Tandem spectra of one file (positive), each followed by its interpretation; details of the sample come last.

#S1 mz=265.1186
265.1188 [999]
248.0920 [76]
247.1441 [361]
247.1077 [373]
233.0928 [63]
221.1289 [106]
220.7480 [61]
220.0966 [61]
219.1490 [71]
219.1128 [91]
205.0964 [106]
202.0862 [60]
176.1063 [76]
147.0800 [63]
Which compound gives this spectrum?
Composition C13H17N2O4+; not identified further. (p = 0.99). Eluted at 1.6 min.
Peak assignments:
  147.0800 C10H11O+ (C3H6N2O3 lost)
  202.0862 C12H12NO2+ (CH5NO2 lost)
  219.1128 C12H15N2O2+ (CH2O2 lost)
  220.0966 C12H14NO3+ (CH3NO lost)
  221.1289 C12H17N2O2+ (CO2 lost)
  233.0928 C12H13N2O3+ (CH4O lost)
  247.1077 C13H15N2O3+ (H2O lost)
  248.0920 C13H14NO4+ (NH3 lost)
  265.1188 precursor

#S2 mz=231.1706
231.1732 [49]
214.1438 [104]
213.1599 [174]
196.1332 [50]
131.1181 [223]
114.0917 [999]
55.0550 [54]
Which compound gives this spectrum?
Composition C11H23N2O3+; not identified further. (p = 0.96). Eluted at 1.6 min.
Peak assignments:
  55.0550 C4H7+ (C7H16N2O3 lost)
  114.0917 C6H12NO+ (C5H11NO2 lost)
  131.1181 C6H15N2O+ (C5H8O2 lost)
  196.1332 C11H18NO2+ (H2O + NH3 lost)
  213.1599 C11H21N2O2+ (H2O lost)
  214.1438 C11H20NO3+ (NH3 lost)
  231.1732 precursor

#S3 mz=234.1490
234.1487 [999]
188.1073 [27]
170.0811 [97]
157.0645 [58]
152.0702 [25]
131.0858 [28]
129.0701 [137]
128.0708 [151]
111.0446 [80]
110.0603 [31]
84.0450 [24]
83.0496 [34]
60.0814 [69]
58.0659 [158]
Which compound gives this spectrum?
Composition C14H20NO2+; not identified further. (p = 0.93). Eluted at 1.7 min.
Peak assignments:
  58.0659 C3H8N+ (C11H12O2 lost)
  60.0814 C3H10N+ (C11H10O2 lost)
  83.0496 C5H7O+ (C9H13NO lost)
  84.0450 C4H6NO+ (C10H14O lost)
  110.0603 C6H8NO+ (C8H12O lost)
  111.0446 C6H7O2+ (C8H13N lost)
  128.0708 C6H10NO2+ (C8H10 lost)
  129.0701 C10H9+ (C4H11NO2 lost)
  131.0858 C10H11+ (C4H9NO2 lost)
  152.0702 C8H10NO2+ (C6H10 lost)
  157.0645 C11H9O+ (C3H11NO lost)
  188.1073 C12H14NO+ (C2H6O lost)
  234.1487 precursor

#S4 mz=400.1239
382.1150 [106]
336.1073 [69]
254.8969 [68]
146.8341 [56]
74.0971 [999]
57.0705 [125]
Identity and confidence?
Best formula C17H21NO10 as [M+H]+; not identified further. Eluted at 1.8 min.
Peak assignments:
  57.0705 C4H9+
  74.0971 C4H12N+
  382.1150 C17H20NO9+ (H2O lost)

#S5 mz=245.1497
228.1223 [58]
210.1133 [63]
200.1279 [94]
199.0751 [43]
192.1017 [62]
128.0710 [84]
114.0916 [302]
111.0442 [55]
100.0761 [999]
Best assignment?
C11H21N2O4+; most likely C11H20N2O4 as [M+H]+. No structure assigned. (p = 0.75). Eluted at 1.7 min.
Peak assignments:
  100.0761 C5H10NO+ (C6H11NO3 lost)
  111.0442 C6H7O2+ (C5H14N2O2 lost)
  114.0916 C6H12NO+ (C5H9NO3 lost)
  128.0710 C6H10NO2+ (C5H11NO2 lost)
  192.1017 C11H14NO2+ (2 H2O + NH3 lost)
  200.1279 C10H18NO3+ (CH3NO lost)
  210.1133 C11H16NO3+ (H2O + NH3 lost)

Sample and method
Source given for the study: environmental samples
Acquired on: Q Exactive HF
Preparation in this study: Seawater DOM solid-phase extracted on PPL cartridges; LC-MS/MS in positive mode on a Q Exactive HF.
Method: LC-MS/MS positive mode, Q Exactive HF
Setting: incubation experiment E2
Material: seawater dissolved organic matter
Extract: PPL solid-phase extraction
Data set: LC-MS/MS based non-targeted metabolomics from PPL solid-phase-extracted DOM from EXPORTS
